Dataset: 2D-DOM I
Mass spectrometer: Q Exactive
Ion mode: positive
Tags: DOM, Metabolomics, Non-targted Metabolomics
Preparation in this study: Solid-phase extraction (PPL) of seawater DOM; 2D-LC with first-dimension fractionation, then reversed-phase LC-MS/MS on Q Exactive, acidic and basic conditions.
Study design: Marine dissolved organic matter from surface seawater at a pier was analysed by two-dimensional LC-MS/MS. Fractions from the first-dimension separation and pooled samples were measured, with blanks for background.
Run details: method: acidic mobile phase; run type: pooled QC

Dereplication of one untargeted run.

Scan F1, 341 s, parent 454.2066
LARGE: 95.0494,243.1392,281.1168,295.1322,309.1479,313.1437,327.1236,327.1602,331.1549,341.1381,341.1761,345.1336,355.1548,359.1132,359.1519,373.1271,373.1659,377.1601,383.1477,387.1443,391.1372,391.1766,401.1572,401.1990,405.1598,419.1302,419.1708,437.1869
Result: Likely formula C22H28O9 ([M+NH4]+, ion C22H32NO9+). Class: Prenol lipids. Confidence 0.93.
Peaks: m/z 419.1708 C22H27O8+ (loss of H2O + NH3); m/z 391.1766 C21H27O7+ (loss of CH5NO2); m/z 387.1443 C21H23O7+ (loss of CH9NO2); m/z 377.1601 C20H25O7+ (loss of C2H7NO2); m/z 373.1659 C21H25O6+ (loss of CH7NO3); m/z 359.1132 C19H19O7+ (loss of C3H13NO2); m/z 355.1548 C21H23O5+ (loss of CH9NO4); m/z 345.1336 C19H21O6+; m/z 341.1761 C21H25O4+; m/z 331.1549 C19H23O5+; m/z 327.1602 C20H23O4+; m/z 327.1236 C19H19O5+; m/z 313.1437 C19H21O4+; m/z 243.1392 C16H19O2+; m/z 95.0494 C6H7O+

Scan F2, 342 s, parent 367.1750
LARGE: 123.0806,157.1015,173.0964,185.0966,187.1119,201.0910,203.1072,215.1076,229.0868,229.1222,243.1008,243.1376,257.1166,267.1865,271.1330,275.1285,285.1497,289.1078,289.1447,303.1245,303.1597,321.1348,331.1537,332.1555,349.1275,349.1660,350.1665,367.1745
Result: The ion is C19H27O7+. Confidence 1.00.
Peaks: m/z 367.1745 C19H27O7+ (precursor); m/z 349.1660 C19H25O6+ (loss of H2O); m/z 321.1348 C17H21O6+ (loss of C2H6O); m/z 303.1597 C18H23O4+ (loss of CH2O2 + H2O); m/z 289.1447 C17H21O4+ (loss of C2H6O3); m/z 289.1078 C16H17O5+ (loss of C3H10O2); m/z 285.1497 C18H21O3+ (loss of CH6O4); m/z 275.1285 C16H19O4+ (loss of C3H8O3); m/z 271.1330 C17H19O3+ (loss of C2H8O4); m/z 243.1376 C16H19O2+; m/z 229.1222 C15H17O2+; m/z 215.1076 C14H15O2+; m/z 203.1072 C13H15O2+; m/z 201.0910 C13H13O2+; m/z 187.1119 C13H15O+; m/z 185.0966 C13H13O+; m/z 173.0964 C12H13O+; m/z 157.1015 C12H13+; m/z 123.0806 C8H11O+

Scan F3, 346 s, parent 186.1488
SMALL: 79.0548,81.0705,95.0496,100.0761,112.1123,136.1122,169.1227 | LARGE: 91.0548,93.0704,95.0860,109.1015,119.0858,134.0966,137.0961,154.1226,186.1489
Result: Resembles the [M+H]+ spectrum of gabapentin (NCC1(CC(=O)O)CCCCC1, m/z 172.1332); the precursor differs by +CH2. Formula C10H19NO2, [M+H]+. The formula is firmer than the structure.
Peaks: m/z 186.1489 C10H20NO2+ (precursor); m/z 154.1226 C9H16NO+ (loss of CH4O); m/z 137.0961 C9H13O+ (loss of CH7NO); m/z 136.1122 C9H14N+ (loss of CH6O2); m/z 119.0858 C9H11+ (loss of CH9NO2); m/z 112.1123 C7H14N+ (loss of C3H6O2); m/z 109.1015 C8H13+ (loss of C2H7NO2); m/z 95.0860 C7H11+ (loss of C3H9NO2); m/z 93.0704 C7H9+ (loss of C3H11NO2); m/z 91.0548 C7H7+ (loss of C3H13NO2); m/z 81.0705 C6H9+; m/z 79.0548 C6H7+
